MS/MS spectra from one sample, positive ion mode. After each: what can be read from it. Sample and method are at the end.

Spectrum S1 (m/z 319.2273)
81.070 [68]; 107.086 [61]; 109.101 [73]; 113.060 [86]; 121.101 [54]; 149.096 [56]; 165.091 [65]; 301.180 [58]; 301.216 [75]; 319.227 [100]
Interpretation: Ion formula C20H31O3+; adduct and structure open. It comes off at 565 s.
Peak assignments: 319.227 precursor; 301.216 C20H29O2+ (H2O lost); 165.091 C10H13O2+; 149.096 C10H13O+; 113.060 C6H9O2+; 109.101 C8H13+; 107.086 C8H11+; 81.070 C6H9+

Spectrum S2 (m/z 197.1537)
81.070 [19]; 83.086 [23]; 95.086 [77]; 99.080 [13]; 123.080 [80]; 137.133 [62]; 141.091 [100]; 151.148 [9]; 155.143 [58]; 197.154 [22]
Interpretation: Ion formula C12H21O2+; adduct and structure open. It comes off at 575 s.
Peak assignments: 197.154 precursor; 155.143 C10H19O+ (C2H2O lost); 151.148 C11H19+ (CH2O2 lost); 141.091 C8H13O2+ (C4H8 lost); 137.133 C10H17+ (C2H4O2 lost); 99.080 C6H11O+ (C6H10O lost); 95.086 C7H11+; 83.086 C6H11+; 81.070 C6H9+

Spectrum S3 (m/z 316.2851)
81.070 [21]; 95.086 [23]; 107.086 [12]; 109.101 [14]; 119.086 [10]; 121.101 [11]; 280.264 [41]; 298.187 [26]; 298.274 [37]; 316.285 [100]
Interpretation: Ion formula C18H38NO3+; adduct and structure open. It comes off at 568 s.
Peak assignments: 316.285 precursor; 298.274 C18H36NO2+ (H2O lost); 280.264 C18H34NO+ (2 H2O lost); 119.086 C9H11+; 109.101 C8H13+; 107.086 C8H11+; 95.086 C7H11+; 81.070 C6H9+

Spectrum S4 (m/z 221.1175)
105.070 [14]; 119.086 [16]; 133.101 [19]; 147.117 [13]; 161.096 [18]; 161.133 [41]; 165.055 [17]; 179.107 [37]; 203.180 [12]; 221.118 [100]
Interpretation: Ion formula C13H17O3+; adduct and structure open. It comes off at 576 s.
Peak assignments: 221.118 precursor; 179.107 C11H15O2+ (C2H2O lost); 165.055 C9H9O3+ (C4H8 lost); 161.096 C11H13O+ (C2H4O2 lost); 147.117 C11H15+ (C2H2O3 lost); 119.086 C9H11+; 105.070 C8H9+

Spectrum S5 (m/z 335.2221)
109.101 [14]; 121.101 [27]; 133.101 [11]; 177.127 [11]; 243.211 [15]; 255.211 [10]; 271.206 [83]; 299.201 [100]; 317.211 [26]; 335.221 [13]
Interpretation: Ion formula C20H31O4+; adduct and structure open. It comes off at 569 s.
Peak assignments: 335.221 precursor; 317.211 C20H29O3+ (H2O lost); 299.201 C20H27O2+ (2 H2O lost); 271.206 C19H27O+ (CH2O2 + H2O lost); 255.211 C19H27+ (CH4O4 lost); 243.211 C18H27+ (C2H4O4 lost); 177.127 C12H17O+; 109.101 C8H13+

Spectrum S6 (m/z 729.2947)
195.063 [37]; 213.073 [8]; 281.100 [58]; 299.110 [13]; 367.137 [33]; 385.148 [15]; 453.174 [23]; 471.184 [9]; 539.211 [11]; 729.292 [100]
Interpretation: Likely formula C32H50O17 ([M+Na]+, ion C32H50NaO17+). It comes off at 563 s.
Possible structures for C32H50O17 [M+Na]+ (probability): CC(O)CC(=O)OC(C)CC(=O)OC(C)CC(=O)OC(C)CC(=O)OC(C)CC(=O)OC(C)CC(=O)OC(C)CC(=O)OC(C)CC(=O)O (in silico) 0.21; CCC(O)C(=O)OC(CC)C(=O)OC(CC)C(=O)OC(CC)C(=O)OC(CC)C(=O)OC(CC)C(=O)OC(CC)C(=O)OC(CC)C(=O)O 0.07; none of these 0.72
Peak assignments: 729.292 precursor; 471.184 C20H32NaO11+; 453.174 C20H30NaO10+; 367.137 C16H24NaO8+; 299.110 C12H20NaO7+; 281.100 C12H18NaO6+; 213.073 C8H14NaO5+; 195.063 C8H12NaO4+

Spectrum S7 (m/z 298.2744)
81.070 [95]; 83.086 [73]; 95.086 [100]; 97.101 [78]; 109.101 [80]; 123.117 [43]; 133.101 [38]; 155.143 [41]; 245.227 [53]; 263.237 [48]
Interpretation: Ion formula C18H36NO2+; adduct and structure open. It comes off at 571 s.
Peak assignments: 263.237 C18H31O+ (H2O + NH3 lost); 245.227 C18H29+ (2 H2O + NH3 lost); 155.143 C10H19O+; 123.117 C9H15+; 109.101 C8H13+; 97.101 C7H13+; 95.086 C7H11+; 83.086 C6H11+; 81.070 C6H9+

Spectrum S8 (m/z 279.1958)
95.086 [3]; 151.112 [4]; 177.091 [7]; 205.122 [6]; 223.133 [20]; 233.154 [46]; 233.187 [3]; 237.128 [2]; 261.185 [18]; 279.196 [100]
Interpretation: Ion formula C17H27O3+; adduct and structure open. It comes off at 576 s.
Peak assignments: 279.196 precursor; 261.185 C17H25O2+ (H2O lost); 233.154 C15H21O2+ (C2H6O lost); 223.133 C13H19O3+ (C4H8 lost); 205.122 C13H17O2+ (C4H10O lost); 177.091 C11H13O2+; 151.112 C10H15O+; 95.086 C7H11+

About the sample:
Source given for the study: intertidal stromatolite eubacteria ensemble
Instrument: Q Exactive
Preparation in this study: Water filtered, solid-phase extracted (PPL), eluted with methanol; reverse-phase C18 LC-MS on Q Exactive, positive electrospray.
Run details: site: S5; material: pool water (dissolved organic matter); setting: stromatolite barrage pool; method: C18 reverse phase, positive ESI, Q Exactive
Project: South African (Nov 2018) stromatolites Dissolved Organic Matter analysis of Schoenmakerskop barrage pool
